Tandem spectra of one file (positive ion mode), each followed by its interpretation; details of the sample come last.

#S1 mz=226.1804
75.027/6%, 79.054/6% (C6H7+), 81.070/24% (C6H9+), 83.086/20% (C6H11+),
93.070/9% (C7H9+), 95.086/19% (C7H11+), 97.065/6% (C6H9O+), 97.101/15% (C7H13+),
107.086/18% (C8H11+), 109.101/5% (C8H13+), 111.081/7% (C7H11O+), 114.091/5% (C6H12NO+),
121.101/15% (C9H13+), 124.112/8% (C8H14N+), 138.128/5% (C9H16N+), 163.148/33% (C12H19+),
173.133/9% (C13H17+), 180.175/73% (C12H22N+), 181.159/12% (C12H21O+), 198.185/9%,
208.170/20% (C13H22NO+), 226.180/100% (precursor)
Assignment: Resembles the [M+H-H2O]+ spectrum of Brassylic acid (O=C(O)CCCCCCCCCCCC(=O)O, m/z 227.1642); the precursor differs by +HN -O. That gives C13H24NO2+. Suggests O replaced by NH (such as acid to amide). The scaffold is a hypothesis. RT = 9.0 min

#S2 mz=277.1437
81.034/6% (C5H5O+), 107.049/10% (C7H7O+), 109.065/4% (C7H9O+), 121.101/4% (C9H13+),
135.080/7% (C9H11O+), 145.101/5% (C11H13+), 149.060/22% (C9H9O2+), 149.096/5% (C10H13O+),
157.101/6% (C12H13+), 161.096/7% (C11H13O+), 163.112/4% (C11H15O+), 175.112/6% (C12H15O+),
185.096/8% (C13H13O+), 191.107/6% (C12H15O2+), 199.112/7% (C14H15O+), 203.107/100% (C13H15O2+),
209.117/5% (C12H17O3+), 217.087/9% (C13H13O3+), 217.122/11% (C14H17O2+), 245.117/8% (C15H17O3+),
259.133/5% (C16H19O3+), 277.144/28% (precursor)
Assignment: Ion formula C16H21O4+; adduct and structure open. RT = 9.0 min

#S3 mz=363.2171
119.086/17% (C9H11+), 129.055/51% (C6H9O3+), 135.081/17% (C9H11O+), 159.117/21% (C12H15+),
183.117/18% (C14H15+), 187.112/18% (C13H15O+), 211.112/19%, 215.107/24% (C14H15O2+),
225.128/23%, 229.122/22% (C15H17O2+), 243.138/29% (C16H19O2+), 257.154/18% (C17H21O2+),
271.133/25%, 285.149/25% (C18H21O3+), 289.144/17% (C17H21O4+), 303.160/22% (C18H23O4+),
313.144/18%, 313.180/18% (C20H25O3+), 331.154/26%, 331.191/30% (C20H27O4+),
345.207/19% (C21H29O4+), 363.217/100% (precursor)
Assignment: Ion formula C21H31O5+; adduct and structure open. RT = 9.0 min

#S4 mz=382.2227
173.133/25% (C13H17+), 185.132/20% (C14H17+), 187.148/60% (C14H19+), 201.127/14% (C14H17O+),
215.180/14% (C16H23+), 225.164/28% (C17H21+), 227.179/21% (C17H23+), 241.159/17% (C17H21O+),
243.175/100% (C17H23O+), 259.169/24% (C17H23O2+), 261.185/15% (C17H25O2+), 269.154/13% (C18H21O2+),
275.201/24% (C18H27O2+), 287.164/40% (C18H23O3+), 289.180/17% (C18H25O3+), 305.175/24% (C18H25O4+),
315.159/36% (C19H23O4+), 319.191/21% (C19H27O4+), 333.133/14%, 333.170/79% (C19H25O5+),
347.186/23% (C20H27O5+), 365.196/29% (C20H29O6+)
Assignment: C20H32NO6+; most likely C20H28O6 as [M+NH4]+. No structure assigned. RT = 9.1 min

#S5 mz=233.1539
105.070/2% (C8H9+), 117.070/2% (C9H9+), 119.086/3% (C9H11+), 131.086/5% (C10H11+),
133.101/2% (C10H13+), 145.101/5% (C11H13+), 159.081/4% (C11H11O+), 159.117/9% (C12H15+),
172.088/2%, 173.096/7% (C12H13O+), 173.133/8% (C13H17+), 175.112/2% (C12H15O+),
177.091/3% (C11H13O2+), 187.112/4% (C13H15O+), 191.107/33% (C12H15O2+), 201.091/2%,
201.128/4% (C14H17O+), 203.107/2% (C13H15O2+), 215.107/8%, 215.142/2%,
219.102/5%, 233.154/100% (precursor)
Assignment: Ion formula C15H21O2+; adduct and structure open. RT = 9.1 min

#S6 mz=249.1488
105.070/7% (C8H9+), 119.086/9% (C9H11+), 129.070/9% (C10H9+), 131.086/5% (C10H11+),
133.101/6% (C10H13+), 137.060/9% (C8H9O2+), 143.086/13% (C11H11+), 145.101/5% (C11H13+),
147.081/6% (C10H11O+), 147.117/6% (C11H15+), 157.102/7% (C12H13+), 161.096/17% (C11H13O+),
161.133/4% (C12H17+), 171.117/47% (C13H15+), 175.076/7% (C11H11O2+), 175.112/10% (C12H15O+),
189.091/14% (C12H13O2+), 189.128/49% (C13H17O+), 199.112/9% (C14H15O+), 217.087/5%,
217.123/100% (C14H17O2+), 249.149/20% (precursor)
Assignment: Ion formula C15H21O3+; adduct and structure open. RT = 9.1 min

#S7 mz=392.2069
107.086/14% (C8H11+), 149.024/100% (C8H5O3+), 149.096/13% (C10H13O+), 150.027/46%,
173.096/10% (C12H13O+), 191.107/11% (C12H15O2+), 219.101/18% (C13H15O3+), 255.139/18% (C17H19O2+),
265.124/9%, 269.154/11% (C18H21O2+), 283.133/14% (C18H19O3+), 297.149/26% (C19H21O3+),
301.180/9% (C19H25O3+), 315.159/19% (C19H23O4+), 325.144/28% (C20H21O4+), 329.176/17% (C20H25O4+),
343.154/42% (C20H23O5+), 357.170/21% (C21H25O5+), 357.207/10%, 361.165/26% (C20H25O6+),
375.180/21% (C21H27O6+), 375.219/11%
Assignment: C21H30NO6+; most likely C21H26O6 as [M+NH4]+. No structure assigned. RT = 9.1 min

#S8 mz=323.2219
79.054/18% (C6H7+), 81.070/23% (C6H9+), 91.054/38% (C7H7+), 93.070/25% (C7H9+),
95.086/18% (C7H11+), 105.070/31% (C8H9+), 107.086/19% (C8H11+), 119.086/39% (C9H11+),
121.101/47% (C9H13+), 131.086/33% (C10H11+), 133.101/100% (C10H13+), 135.117/31% (C10H15+),
143.086/11% (C11H11+), 145.101/30% (C11H13+), 147.117/66% (C11H15+), 157.101/19% (C12H13+),
171.117/31% (C13H15+), 185.133/12%, 203.180/20% (C15H23+), 213.164/71% (C16H21+),
231.174/74%, 323.222/39% (precursor)
Assignment: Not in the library, but it fragments like Dihydrotestosterone (CC12CCC3C(CCC4CC(=O)CCC43C)C1CCC2O) offset by +31.9898 = +O2. Likely C19H30O4, observed as [M+H]+. The scaffold is a hypothesis. RT = 9.1 min

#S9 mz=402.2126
75.044/14% (C3H7O2+), 81.070/9% (C6H9+), 109.065/15% (C7H9O+), 137.060/11% (C8H9O2+),
141.091/17% (C8H13O2+), 151.076/21% (C9H11O2+), 169.086/67% (C9H13O3+), 173.097/9% (C12H13O+),
197.081/97% (C10H13O4+), 201.091/13% (C13H13O2+), 215.107/18% (C14H15O2+), 219.102/9% (C13H15O3+),
229.107/99% (C11H17O5+), 233.117/15%, 243.102/24%, 261.112/17%,
275.128/100% (C16H19O4+), 293.138/16% (C16H21O5+), 303.123/26% (C17H19O5+), 321.134/20% (C17H21O6+),
335.150/26% (C18H23O6+), 353.160/29% (C18H25O7+)
Assignment: C19H32NO8+; most likely C19H28O8 as [M+NH4]+. No structure assigned. RT = 9.1 min

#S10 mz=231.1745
81.070/5% (C6H9+), 91.054/12% (C7H7+), 93.070/5% (C7H9+), 95.086/5% (C7H11+),
105.070/16% (C8H9+), 107.086/5% (C8H11+), 117.070/7% (C9H9+), 119.086/12% (C9H11+),
121.101/8% (C9H13+), 131.086/16% (C10H11+), 133.101/26% (C10H13+), 143.086/8% (C11H11+),
145.101/14% (C11H13+), 147.117/28% (C11H15+), 157.101/12% (C12H13+), 171.080/7%,
171.117/20% (C13H15+), 185.133/9% (C14H17+), 187.148/6% (C14H19+), 213.128/5%,
213.164/50% (C16H21+), 231.175/100% (precursor)
Assignment: Ion formula C16H23O+; adduct and structure open. RT = 9.1 min

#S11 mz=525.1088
79.054/76% (C6H7+), 81.070/88% (C6H9+), 91.054/71% (C7H7+), 93.070/100% (C7H9+),
95.086/41% (C7H11+), 105.070/71% (C8H9+), 107.086/41% (C8H11+), 117.070/60% (C9H9+),
119.086/62% (C9H11+), 121.065/32% (C8H9O+), 121.101/31% (C9H13+), 129.070/48% (C10H9+),
131.086/76% (C10H11+), 133.101/50% (C10H13+), 143.086/42% (C11H11+), 145.101/51% (C11H13+),
147.117/31% (C11H15+), 157.101/40% (C12H13+), 159.117/32% (C12H15+), 171.117/38% (C13H15+),
185.132/29% (C14H17+), 525.109/54% (precursor)
Assignment: Level 4: C19H25O17+. RT = 9.2 min

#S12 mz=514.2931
86.097/29% (C5H12N+), 104.107/97% (C5H14NO+), 125.000/13% (C2H6O4P+), 184.073/100% (C5H15NO4P+),
496.282/5% (C26H43NO6P+), 514.293/8% (precursor)
Assignment: Lipid: LPC 18:5 (C26H44NO7P, [M+H]+). RT = 9.2 min

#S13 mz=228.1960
81.070/41% (C6H9+), 83.086/37% (C6H11+), 93.070/12% (C7H9+), 95.086/100% (C7H11+),
97.065/9% (C6H9O+), 97.101/28% (C7H13+), 105.070/8% (C8H9+), 107.086/8% (C8H11+),
109.101/66% (C8H13+), 111.081/11% (C7H11O+), 119.086/21% (C9H11+), 123.117/8% (C9H15+),
133.101/25% (C10H13+), 135.117/8% (C10H15+), 137.096/9%, 147.117/14% (C11H15+),
149.133/8% (C11H17+), 151.148/12% (C11H19+), 175.148/82% (C13H19+), 193.159/34% (C13H21O+),
211.170/11% (C13H23O2+), 228.196/16% (precursor)
Assignment: Ion formula C13H26NO2+; adduct and structure open. Likely class: Fatty Acyls. RT = 9.2 min

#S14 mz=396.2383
121.065/15% (C8H9O+), 153.091/14% (C9H13O2+), 205.086/21% (C12H13O3+), 209.153/20% (C13H21O2+),
217.123/15% (C14H17O2+), 227.107/15%, 247.097/14%, 273.185/16% (C18H25O2+),
279.123/22% (C15H19O5+), 287.128/16%, 291.195/18% (C18H27O3+), 301.144/14% (C18H21O4+),
301.180/36% (C19H25O3+), 305.139/37%, 319.154/15% (C18H23O5+), 319.191/23% (C19H27O4+),
329.175/26% (C20H25O4+), 347.149/19%, 347.186/100% (C20H27O5+), 361.201/23% (C21H29O5+),
378.301/18%, 379.214/53%
Assignment: C21H34NO6+; most likely C21H30O6 as [M+NH4]+. No structure assigned. RT = 9.2 min

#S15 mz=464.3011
81.070/35% (C6H9+), 93.070/46% (C7H9+), 95.086/45% (C7H11+), 106.050/47% (C3H8NO3+),
107.086/78% (C8H11+), 109.101/100% (C8H13+), 119.086/46% (C9H11+), 121.101/80% (C9H13+),
133.101/58% (C10H13+), 135.081/47% (C9H11O+), 135.117/93% (C10H15+), 145.101/54% (C11H13+),
147.117/44% (C11H15+), 151.112/74% (C10H15O+), 157.101/37% (C12H13+), 159.117/63% (C12H15+),
171.117/67% (C13H15+), 173.133/47% (C13H17+), 185.133/58% (C14H17+), 241.195/40% (C18H25+),
428.280/72% (C26H38NO4+), 446.291/45% (C26H40NO5+)
Assignment: Ion formula C26H42NO6+; adduct and structure open. RT = 9.3 min

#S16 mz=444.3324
95.086/7% (C7H11+), 107.086/8% (C8H11+), 119.086/8% (C9H11+), 215.108/7% (C14H15O2+),
236.150/39% (C10H22NO5+), 243.102/7%, 257.118/7%, 275.128/8%,
285.112/7%, 285.148/8%, 303.122/8%, 317.138/9%,
317.175/10%, 325.274/8% (C20H37O3+), 335.149/10%, 345.170/11%,
363.143/11%, 363.181/9%, 377.196/10%, 395.169/15%,
426.321/8% (C24H44NO5+), 444.331/100% (precursor)
Assignment: Lipid: LDGTS 14:1 (C24H45NO6, [M+H]+). RT = 9.3 min

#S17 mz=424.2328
81.070/29% (C6H9+), 93.070/32% (C7H9+), 105.070/34% (C8H9+), 107.086/33% (C8H11+),
119.086/34% (C9H11+), 255.139/44%, 269.154/48%, 283.133/38%,
287.164/33% (C18H23O3+), 297.149/61% (C19H21O3+), 301.144/36%, 315.123/37%,
315.159/63% (C19H23O4+), 325.144/37% (C20H21O4+), 329.175/58% (C20H25O4+), 343.155/58% (C20H23O5+),
347.186/43% (C20H27O5+), 357.170/65% (C21H25O5+), 375.142/36%, 375.181/100% (C21H27O6+),
389.195/47%, 407.209/44%
Assignment: C22H34NO7+; most likely C22H30O7 as [M+NH4]+. No structure assigned. RT = 9.3 min

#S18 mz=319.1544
113.060/69% (C6H9O2+), 114.063/39%, 119.086/24% (C9H11+), 137.096/24% (C9H13O+),
157.101/30% (C12H13+), 171.117/35% (C13H15+), 175.076/28% (C11H11O2+), 185.133/23% (C14H17+),
199.112/45% (C14H15O+), 213.128/37% (C15H17O+), 217.123/28% (C14H17O2+), 227.107/42% (C15H15O2+),
231.138/31% (C15H19O2+), 241.122/38% (C16H17O2+), 245.117/25% (C15H17O3+), 259.133/60% (C16H19O3+),
259.169/26%, 287.128/100% (C17H19O4+), 287.164/35%, 301.180/34%,
305.139/31% (C17H21O5+), 319.154/52% (precursor)
Assignment: Tentative composition C18H23O5+. RT = 9.3 min

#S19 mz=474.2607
81.070/39% (C6H9+), 93.070/37% (C7H9+), 95.049/37% (C6H7O+), 95.086/36% (C7H11+),
107.086/43% (C8H11+), 109.065/43% (C7H9O+), 119.086/44% (C9H11+), 133.101/39% (C10H13+),
145.101/36% (C11H13+), 159.117/42% (C12H15+), 245.117/44% (C15H17O3+), 273.112/46% (C12H20NO4P+•),
287.128/34% (C13H22NO4P+•), 305.139/35%, 315.123/41% (C14H22NO5P+•), 333.134/54% (C14H24NO6P+•),
333.242/43% (C21H33O3+), 347.150/41% (C15H26NO6P+•), 365.160/67%, 393.151/79%,
407.164/35%, 425.180/100%
Assignment: Fragments are those of a lysophosphatidylethanolamine. Mass fits LPE 18:4, C23H40NO7P, as [M+H]+. RT = 9.3 min

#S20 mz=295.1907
95.049/48% (C6H7O+), 119.086/7% (C9H11+), 123.081/9% (C8H11O+), 133.101/11% (C10H13+),
147.081/16% (C10H11O+), 151.076/7% (C9H11O2+), 153.091/12% (C9H13O2+), 161.096/11% (C11H13O+),
167.107/12% (C10H15O2+), 175.076/7%, 175.112/8% (C12H15O+), 203.107/10%,
203.143/51% (C14H19O+), 207.102/7% (C12H15O3+), 217.123/8% (C14H17O2+), 231.138/12% (C15H19O2+),
235.133/8% (C14H19O3+), 235.169/26% (C15H23O2+), 245.154/8% (C16H21O2+), 250.217/18%,
263.165/47% (C16H23O3+), 295.191/100% (precursor)
Assignment: Ion formula C17H27O4+; adduct and structure open. RT = 9.3 min

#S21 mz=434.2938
81.070/16% (C6H9+), 83.086/8% (C6H11+), 87.044/8% (C4H7O2+), 95.086/18% (C7H11+),
97.101/11% (C7H13+), 102.055/13% (C4H8NO2+), 107.086/7% (C8H11+), 109.101/11% (C8H13+),
119.086/8% (C9H11+), 121.101/8% (C9H13+), 133.101/11% (C10H13+), 134.027/48% (C4H8NO2S+),
135.117/8% (C10H15+), 136.043/14% (C4H10NO2S+), 137.096/7% (C9H13O+), 147.117/8% (C11H15+),
161.133/7% (C12H17+), 217.195/25% (C16H25+), 235.206/20% (C16H27O+), 284.259/10% (C17H34NO2+),
299.258/17% (C18H35O3+), 402.268/100% (C21H40NO4S+)
Assignment: Ion formula C22H44NO5S+; adduct and structure open. Likely class: Carboxylic acids and derivatives. RT = 9.3 min

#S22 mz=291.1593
95.086/16% (C7H11+), 97.065/16% (C6H9O+), 109.101/22% (C8H13+), 113.096/18% (C7H13O+),
137.096/76% (C9H13O+), 155.107/47% (C9H15O2+), 157.101/23% (C12H13+), 171.117/65% (C13H15+),
175.076/38% (C11H11O2+), 181.086/47% (C10H13O3+), 185.133/18% (C14H17+), 189.127/19% (C13H17O+),
199.112/32% (C14H15O+), 207.066/31% (C11H11O4+), 207.102/28% (C12H15O3+), 213.128/28% (C15H17O+),
217.123/31% (C14H17O2+), 231.102/29% (C14H15O3+), 231.138/81% (C15H19O2+), 259.133/60% (C16H19O3+),
273.185/18%, 291.159/100% (precursor)
Assignment: Ion formula C17H23O4+; adduct and structure open. RT = 9.3 min

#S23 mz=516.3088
86.097/19% (C5H12N+), 104.107/87% (C5H14NO+), 125.000/8% (C2H6O4P+), 184.074/100% (C5H15NO4P+),
498.299/8% (C26H45NO6P+), 516.310/15% (precursor)
Assignment: LPC 18:4, C26H46NO7P, [M+H]+; lysophosphatidylcholine by its class-specific fragments. Double-bond position and branching are not determined. RT = 9.4 min

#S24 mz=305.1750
79.055/35% (C6H7+), 95.086/21% (C7H11+), 109.101/25% (C8H13+), 119.086/22% (C9H11+),
157.101/30% (C12H13+), 171.117/100% (C13H15+), 185.096/33% (C13H13O+), 185.133/66% (C14H17+),
199.112/40% (C14H15O+), 203.107/29% (C13H15O2+), 213.092/22%, 213.128/67% (C15H17O+),
217.123/21% (C14H17O2+), 227.143/26% (C16H19O+), 231.102/23% (C14H15O3+), 231.138/22% (C15H19O2+),
245.118/45% (C15H17O3+), 245.154/40% (C16H21O2+), 273.113/29%, 273.149/55% (C17H21O3+),
287.164/30% (C18H23O3+), 305.175/76% (precursor)
Assignment: Ion formula C18H25O4+; adduct and structure open. RT = 9.4 min

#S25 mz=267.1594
105.070/32% (C8H9+), 119.086/33% (C9H11+), 123.081/24% (C8H11O+), 133.065/26% (C9H9O+),
133.101/28% (C10H13+), 147.081/39% (C10H11O+), 147.117/32% (C11H15+), 151.076/38% (C9H11O2+),
161.133/22% (C12H17+), 165.091/65% (C10H13O2+), 175.076/24%, 175.112/36% (C12H15O+),
179.071/29% (C10H11O3+), 189.128/46% (C13H17O+), 193.123/97% (C12H17O2+), 207.102/61% (C12H15O3+),
207.138/44% (C13H19O2+), 209.117/44%, 211.096/25% (C11H15O4+), 217.123/33% (C14H17O2+),
235.133/100% (C14H19O3+), 267.159/72% (precursor)
Assignment: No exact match. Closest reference: Methyl jasmonate, CCC=CCC1C(=O)CCC1CC(=O)OC ([M+H]+ 225.1485), shifted by +42.0106 (+C2H2O). Formula C15H22O4, [M+H]+. The link is tentative. RT = 9.4 min

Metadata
Source given for the study: Ocean Environmental Samples
MS platform: Q Exactive
Setting: ocean, CCE P2107 cruise
Method: Q Exactive
Dataset: 220420 CCEP2107JA EnvMetabOrbi
